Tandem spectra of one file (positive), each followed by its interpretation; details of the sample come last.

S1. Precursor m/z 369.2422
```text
145.101, 23 C11H13+
209.132, 54 C16H17+
213.163, 34 C16H21+
227.143, 38 C16H19O+
229.158, 36 C16H21O+
307.205, 25
323.236, 88 C23H31O+ (CH2O2 lost)
333.221, 29 C24H29O+ (2 H2O lost)
351.232, 96 C24H31O2+ (H2O lost)
369.242, 100 precursor
```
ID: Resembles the [M+H-2H2O]+ spectrum of 3-alpha-7-beta-12-keto (CC(CCC(=O)O)C1CCC2C3C(O)CC4CC(O)CCC4(C)C3CC(=O)C12C, m/z 371.2581); the precursor differs by -H2. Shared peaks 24, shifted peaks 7. That gives C24H33O3+. Treat the relationship as a lead only. RT 4.4 min.

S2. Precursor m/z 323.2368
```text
81.070, 12 C6H9+
83.049, 7 C5H7O+
93.070, 11 C7H9+
95.085, 7 C7H11+
107.086, 11 C8H11+
121.101, 7 C9H13+
145.101, 25 C11H13+
199.149, 17 C15H19+
213.163, 21 C16H21+
323.236, 100 precursor
```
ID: Composition C23H31O+; not identified further. RT 4.4 min.

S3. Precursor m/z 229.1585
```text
95.085, 9 C7H11+
105.070, 33 C8H9+
107.086, 13 C8H11+
119.085, 33 C9H11+
133.101, 8 C10H13+ (C6H8O lost)
135.044, 22
159.117, 8 C12H15+ (C4H6O lost)
187.147, 11
211.148, 17 C16H19+ (H2O lost)
229.158, 100 precursor
```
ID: Composition C16H21O+; not identified further. RT 4.7 min.

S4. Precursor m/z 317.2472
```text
107.086, 25 C8H11+
133.101, 26 C10H13+
147.117, 33 C11H15+
159.117, 29 C12H15+
173.133, 24 C13H17+
187.148, 21 C14H19+
199.148, 19 C15H19+
281.226, 35 C21H29+ (2 H2O lost)
299.237, 100 C21H31O+ (H2O lost)
317.247, 32 precursor
```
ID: C21H33O2+; most likely C21H32O2 as [M+H]+. No structure assigned. RT 4.8 min.
Ranked candidates for C21H32O2 [M+H]+: 5beta-pregnan-3,20-dione, CC(=O)C1CCC2C3CCC4CC(=O)CCC4(C)C3CCC12C 0.19; CC1=C2CC(O)CCC2(C)C2CCC3(C)C(=O)C(C)CC3C2C1 0.11; CC1=C2CCC3C(CCC4(C)C3CCC4(C)O)C2(C)CCC1=O 0.05; Aglawone, CC=C1C(=O)CC2C3CCC4CC(O)CCC4(C)C3CCC12C 0.04; CC(=O)C1(C)CCC2C3CCC4CC(O)CCC45C(CC21C)C35 0.04; something else 0.57

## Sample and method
Species: Mus musculus
Mass spectrometer: Q Exactive
Study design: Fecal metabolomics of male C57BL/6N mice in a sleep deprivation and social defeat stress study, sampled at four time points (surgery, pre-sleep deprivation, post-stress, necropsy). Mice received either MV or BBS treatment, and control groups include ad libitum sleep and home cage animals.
Material: stool
Treatment: MV
Sleep: ad libitum
Strain: C57BL/6N
Method: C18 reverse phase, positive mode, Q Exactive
Extract: methanol-water (1:1)
Time: post stress
Latitude and longitude as deposited: 42.06 N, 87.67 W
Study: ONR Primary - Stool
